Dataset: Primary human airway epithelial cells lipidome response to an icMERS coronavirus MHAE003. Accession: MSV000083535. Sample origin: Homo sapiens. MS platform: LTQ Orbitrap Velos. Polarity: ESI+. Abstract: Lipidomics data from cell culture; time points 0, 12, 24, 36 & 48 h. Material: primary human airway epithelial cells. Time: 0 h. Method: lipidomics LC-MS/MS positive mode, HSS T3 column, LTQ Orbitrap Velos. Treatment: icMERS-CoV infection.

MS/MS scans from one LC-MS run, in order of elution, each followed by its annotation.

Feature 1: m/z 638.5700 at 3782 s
{95.085, 12} [C7H11+]|{97.101, 10} [C7H13+]|{109.101, 13} [C8H13+]|{118.103, 7}|{153.836, 6}
{181.224, 6}|{267.268, 17} [C18H35O+]|{281.247, 60} [C18H33O2+]|{282.251, 75}|{283.264, 91} [C18H35O2+]
{284.295, 10} [C18H38NO+]|{285.297, 9}|{296.331, 22} [C20H42N+]|{300.326, 15} [C19H42NO+]|{311.294, 100} [C20H39O2+]
{323.330, 14} [C22H43O+]|{324.362, 25} [C22H46N+]|{325.364, 18}|{337.311, 33} [C22H41O2+]|{338.313, 60}
{339.317, 36}|{352.393, 35} [C24H50N+]|{353.397, 18}|{356.389, 11} [C23H50NO+]|{371.761, 6}
{382.370, 7}|{408.453, 8}|{438.425, 7}|{454.464, 11} [C29H60NO2+]|{466.454, 7}
{525.376, 6}|{604.638, 12}|{607.116, 7}|{619.700, 27}|{620.574, 6}
{620.644, 15}
What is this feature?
The ion is C39H76NO5+. Class: Glycerolipids.

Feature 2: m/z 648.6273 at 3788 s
{95.086, 4} [C7H11+]|{97.101, 4} [C7H13+]|{109.101, 4} [C8H13+]|{111.117, 2}|{121.101, 2} [C9H13+]
{123.117, 2}|{135.117, 2}|{149.132, 1}|{252.269, 6} [C17H34N+]|{264.269, 39} [C18H34N+]
{265.254, 18} [C18H33O+]|{266.257, 3}|{282.279, 42} [C18H36NO+]|{283.283, 7}|{300.290, 58} [C18H38NO2+]
{301.293, 9}|{331.336, 2}|{349.347, 5} [C24H45O+]|{366.373, 2}|{390.374, 2}
{408.384, 2}|{612.608, 2}|{630.618, 13} [C42H80NO2+ (H2O lost)]|{631.622, 6}|{648.629, 100} [C42H82NO3+ precursor]
What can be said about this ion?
Level 3: Cer 18:1;O2/24:1 | C42H81NO3 | [M+H]+.

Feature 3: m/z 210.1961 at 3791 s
{96.081, 8} [C6H10N+]|{98.096, 22} [C6H12N+]|{113.107, 11} [C6H13N2+ (C6H11N lost)]|{136.112, 3}|{138.128, 39} [C9H16N+ (C3H8N2 lost)]
{148.112, 5}|{149.120, 2}|{150.091, 5}|{150.127, 3}|{153.110, 2}
{153.138, 100} [C9H17N2+ (C3H7N lost)]|{164.107, 3}|{168.139, 3}|{193.169, 9} [C12H21N2+ (NH3 lost)]|{210.195, 10} [C12H24N3+ precursor]
What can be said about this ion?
C12H24N3+; most likely C12H23N3 as [M+H]+. No structure assigned.

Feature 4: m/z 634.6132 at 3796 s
{95.086, 46} [C7H11+]|{97.101, 35} [C7H13+]|{107.086, 10} [C8H11+]|{109.101, 37} [C8H13+]|{111.117, 17} [C8H15+]
{121.101, 16} [C9H13+]|{123.117, 31} [C9H15+]|{135.117, 10} [C10H15+]|{137.132, 9} [C10H17+]|{235.133, 7}
{252.269, 12} [C17H34N+]|{264.268, 73} [C18H34N+]|{265.254, 11} [C18H33O+]|{266.285, 32} [C18H36N+]|{282.279, 47} [C18H36NO+]
{284.294, 52} [C18H38NO+]|{364.711, 6}|{368.388, 100} [C24H50NO+]|{446.175, 6}|{446.215, 6}
{477.848, 6}|{588.611, 8}|{616.650, 27}
Identity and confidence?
ceramide; Cer 18:1;O2/23:1; C41H79NO3; [M+H]+.

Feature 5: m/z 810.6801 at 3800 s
{184.073, 3}|{252.269, 20} [C17H34N+]|{264.269, 100} [C18H34N+]|{266.284, 2}|{282.279, 9} [C18H36NO+]
{292.300, 8} [C20H38N+]|{384.384, 3}|{618.618, 4}|{630.618, 13} [C42H80NO2+]|{632.634, 8} [C42H82NO2+]
{648.629, 3}
What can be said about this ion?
Fragments are those of a hexosylceramide. Mass fits HexCer 18:1;O2/24:1, C48H91NO8, as [M+H]+.

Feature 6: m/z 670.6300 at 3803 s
{90.055, 2}|{252.269, 5} [C17H34N+]|{264.268, 24} [C18H34N+]|{265.252, 12} [C18H33O+]|{268.263, 3}
{282.279, 73} [C18H36NO+]|{300.289, 31} [C18H38NO2+]|{318.300, 5} [C18H40NO3+]|{329.245, 4}|{330.247, 3}
{341.304, 6} [C21H41O3+]|{363.287, 7}|{364.292, 3}|{370.367, 9} [C23H48NO2+]|{385.271, 9}
{386.275, 5}|{412.376, 2}|{616.603, 6} [C41H78NO2+ (3 H2O lost)]|{634.613, 28} [C41H80NO3+ (2 H2O lost)]|{652.623, 100} [C41H82NO4+ (H2O lost)]
What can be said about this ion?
C41H84NO5+; most likely C41H83NO5 as [M+H]+. No structure assigned.

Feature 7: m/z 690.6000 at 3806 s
{93.070, 11} [C7H9+]|{95.086, 48} [C7H11+]|{97.101, 33} [C7H13+]|{107.086, 15} [C8H11+]|{109.101, 35} [C8H13+]
{111.117, 15} [C8H15+]|{121.101, 30} [C9H13+]|{123.117, 18} [C9H15+]|{125.096, 6} [C8H13O+]|{135.116, 24} [C10H15+]
{137.132, 16} [C10H17+]|{140.107, 8} [C8H14NO+]|{140.144, 9} [C9H18N+]|{149.133, 13} [C11H17+]|{165.918, 6}
{173.132, 10} [C13H17+]|{184.073, 53}|{185.090, 5}|{191.180, 9} [C14H23+]|{212.990, 5}
{219.210, 8} [C16H27+]|{227.018, 5}|{247.244, 9}|{265.252, 10} [C18H33O+]|{299.274, 9} [C22H35+]
{317.283, 14} [C22H37O+]|{339.290, 100} [C21H39O3+]|{363.285, 6}|{367.318, 6}|{391.321, 67} [C25H43O3+]
{408.818, 5}|{419.291, 5}|{460.719, 5}|{525.373, 6}|{652.798, 5}
{655.571, 8}
Annotation?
Level 3: DG 18:1_22:3 | C43H76O5 | [M+NH4]+.

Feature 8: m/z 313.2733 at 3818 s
{93.070, 1}|{95.086, 42} [C7H11+]|{97.065, 1}|{97.101, 12} [C7H13+]|{99.081, 1}
{101.060, 1}|{103.075, 6} [C5H11O2+]|{107.086, 1}|{109.101, 24} [C8H13+]|{111.117, 4} [C8H15+]
{117.091, 3} [C6H13O2+]|{121.101, 2}|{123.117, 11} [C9H15+]|{125.096, 1}|{125.133, 1}
{131.106, 2} [C7H15O2+]|{135.117, 1}|{137.132, 4} [C10H17+]|{139.112, 1}|{145.122, 1}
{149.132, 1}|{151.148, 2} [C11H19+]|{159.137, 1}|{165.164, 1}|{173.153, 2}
{187.170, 1}|{219.210, 1}|{221.225, 2} [C16H29+ (C3H8O3 lost)]|{239.237, 6} [C16H31O+ (C3H6O2 lost)]|{257.247, 24} [C16H33O2+ (C3H4O lost)]
{313.274, 100} [C19H37O3+ precursor]
Best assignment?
The ion is C19H37O3+. Class: Glycerolipids.

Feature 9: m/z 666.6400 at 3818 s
{95.086, 6} [C7H11+]|{97.101, 5} [C7H13+]|{109.101, 5} [C8H13+]|{111.117, 3}|{252.269, 5} [C17H34N+]
{264.269, 41} [C18H34N+]|{265.253, 14} [C18H33O+]|{282.279, 62} [C18H36NO+]|{284.295, 2}|{300.290, 65} [C18H38NO2+]
{311.295, 63} [C20H39O2+]|{312.326, 4} [C20H42NO+]|{318.301, 26} [C18H40NO3+]|{349.347, 5} [C24H45O+]|{352.393, 4}
{353.397, 4}|{366.372, 2}|{367.285, 3}|{408.385, 3}|{612.612, 3}
{630.617, 22} [C42H80NO2+ (2 H2O lost)]|{647.719, 4}|{648.627, 100} [C42H82NO3+ (H2O lost)]
Best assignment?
C42H84NO4+; most likely C42H83NO4 as [M+H]+. No structure assigned. Class: Sphingolipids.

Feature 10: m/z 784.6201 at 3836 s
{93.070, 2}|{95.086, 11} [C7H11+]|{97.101, 6} [C7H13+]|{107.085, 2}|{109.101, 7} [C8H13+]
{111.117, 4}|{121.101, 5} [C9H13+]|{123.117, 4}|{135.117, 4}|{149.132, 2}
{184.073, 27} [C5H15NO4P+]|{266.284, 3}|{292.300, 5} [C20H38N+]|{294.315, 7} [C20H40N+]|{319.300, 3}
{321.315, 3}|{339.289, 9} [C21H39O3+]|{364.261, 7} [C18H39NO4P+]|{367.321, 2}|{390.276, 13} [C20H41NO4P+]
{392.292, 16} [C20H43NO4P+]|{393.336, 100} [C25H45O3+]|{395.352, 85} [C25H47O3+]|{421.367, 40} [C27H49O3+]
Identity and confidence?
The ion is C45H87NO7P+. Class: Glycerophospholipids.

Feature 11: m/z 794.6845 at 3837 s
{252.268, 12} [C17H34N+]|{264.268, 100} [C18H34N+]|{282.279, 11} [C18H36NO+]|{292.300, 9} [C20H38N+]|{368.389, 3}
{614.623, 2}|{616.638, 5} [C42H82NO+]|{632.633, 3}
Annotation?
C48H92NO7+; most likely C48H93NO8 as [M+H-H2O]+. No structure assigned. Class: Sphingolipids.

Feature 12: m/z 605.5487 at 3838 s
{93.070, 13} [C7H9+]|{95.086, 100} [C7H11+]|{96.089, 9}|{97.101, 46} [C7H13+]|{98.104, 5}
{99.080, 3}|{107.086, 12} [C8H11+]|{109.101, 59} [C8H13+]|{110.105, 8}|{111.080, 2}
{111.117, 17} [C8H15+]|{112.120, 2}|{121.101, 27} [C9H13+]|{122.105, 3}|{123.117, 21} [C9H15+]
{124.120, 2}|{125.096, 2}|{125.132, 2}|{135.117, 23} [C10H15+]|{136.120, 3}
{137.132, 9} [C10H17+]|{149.132, 10} [C11H17+]|{151.148, 5} [C11H19+]|{163.148, 4}|{165.163, 4}
{247.241, 4} [C18H31+]|{265.253, 6} [C18H33O+]
Annotation?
C39H73O4+; most likely C39H74O5 as [M+H-H2O]+. No structure assigned. Class: Glycerolipids.

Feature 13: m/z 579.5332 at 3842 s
{95.086, 38} [C7H11+]|{97.101, 17} [C7H13+]|{99.080, 1}|{109.101, 30} [C8H13+]|{111.117, 9} [C8H15+]
{123.117, 16} [C9H15+]|{125.132, 3} [C9H17+]|{137.132, 7} [C10H17+]|{139.148, 1}|{151.148, 3} [C11H19+]
{165.164, 3} [C12H21+]|{221.225, 2} [C16H29+]|{239.237, 13} [C16H31O+]|{249.257, 2} [C18H33+]|{267.268, 8} [C18H35O+]
{579.534, 100} [C37H71O4+ precursor]
Identity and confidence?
The ion is C37H71O4+. Class: Glycerolipids.

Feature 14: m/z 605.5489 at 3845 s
{93.070, 4} [C7H9+]|{95.086, 41} [C7H11+]|{97.101, 25} [C7H13+]|{99.080, 2}|{107.086, 5} [C8H11+]
{109.101, 30} [C8H13+]|{111.080, 1}|{111.117, 13} [C8H15+]|{121.101, 13} [C9H13+]|{123.117, 14} [C9H15+]
{125.133, 2} [C9H17+]|{135.117, 14} [C10H15+]|{137.132, 7} [C10H17+]|{139.112, 2} [C9H15O+]|{149.132, 7} [C11H17+]
{151.148, 5} [C11H19+]|{153.127, 1}|{163.148, 3} [C12H19+]|{165.164, 4} [C12H21+]|{177.163, 2} [C13H21+]
{179.178, 1}|{191.179, 1}|{247.241, 8} [C18H31+]|{249.257, 2}|{265.252, 18} [C18H33O+]
{267.268, 8} [C18H35O+]|{292.300, 1}|{341.305, 1}|{605.549, 100} [C39H73O4+ precursor]
Best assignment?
C39H73O4+; most likely C39H74O5 as [M+H-H2O]+. No structure assigned. Class: Glycerolipids.

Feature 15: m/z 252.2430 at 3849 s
{96.081, 3}|{98.096, 5} [C6H12N+]|{138.128, 6} [C9H16N+]|{140.143, 100} [C9H18N+]|{153.138, 44} [C9H17N2+ (C6H13N lost)]
{155.154, 3}|{180.174, 8} [C12H22N+ (C3H8N2 lost)]|{195.185, 18} [C12H23N2+ (C3H7N lost)]|{235.217, 2}|{252.246, 5} [C15H30N3+ precursor]
Annotation?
C15H30N3+; most likely C15H29N3 as [M+H]+. No structure assigned.

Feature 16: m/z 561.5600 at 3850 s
{95.086, 76} [C7H11+]|{97.101, 70} [C7H13+]|{109.101, 94} [C8H13+]|{111.117, 59} [C8H15+]|{121.101, 22} [C9H13+]
{123.117, 100} [C9H15+]|{125.132, 27} [C9H17+]|{135.117, 20} [C10H15+]|{137.132, 91} [C10H17+]|{141.091, 22} [C8H13O2+]
{149.132, 16} [C11H17+]|{151.148, 47} [C11H19+]|{155.107, 23} [C9H15O2+]|{163.148, 16} [C12H19+]|{165.127, 26} [C11H17O+]
{165.164, 32} [C12H21+]|{179.143, 18} [C12H19O+]|{179.179, 29} [C13H23+]|{183.138, 74} [C11H19O2+]|{189.164, 14} [C14H21+]
{193.158, 14} [C13H21O+]|{193.195, 17} [C14H25+]|{197.153, 20} [C12H21O2+]|{207.174, 20} [C14H23O+]|{211.169, 15} [C13H23O2+]
{221.190, 15} [C15H25O+]|{225.184, 21} [C14H25O2+]|{239.200, 18} [C15H27O2+]|{249.221, 20} [C17H29O+]|{253.216, 14} [C16H29O2+]
{263.236, 16} [C18H31O+]|{267.232, 18} [C17H31O2+]|{279.268, 27} [C19H35O+]|{309.279, 16} [C20H37O2+]|{525.537, 16} [C38H69+ (2 H2O lost)]
{543.550, 55} [C38H71O+ (H2O lost)]
Identity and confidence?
Ion formula probably C38H73O2+.

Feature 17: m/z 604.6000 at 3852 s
{252.268, 13} [C17H34N+]|{264.268, 100} [C18H34N+]|{282.279, 18} [C18H36NO+]|{292.299, 13} [C20H38N+]|{310.310, 3}
{340.357, 2}|{586.590, 2}
What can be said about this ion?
[M+H-H2O]+ of Cer 18:1;O2/22:0, C40H79NO3 (rule-based lipid annotation).

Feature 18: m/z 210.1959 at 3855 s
{96.081, 3}|{98.096, 18} [C6H12N+]|{113.107, 11} [C6H13N2+ (C6H11N lost)]|{138.128, 39} [C9H16N+ (C3H8N2 lost)]|{148.112, 4}
{149.120, 3}|{150.092, 4}|{150.128, 3}|{153.138, 100} [C9H17N2+ (C3H7N lost)]|{164.107, 3}
{192.138, 2}|{193.170, 8} [C12H21N2+ (NH3 lost)]|{210.196, 17} [C12H24N3+ precursor]
Identity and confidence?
C12H24N3+; most likely C12H23N3 as [M+H]+. No structure assigned.
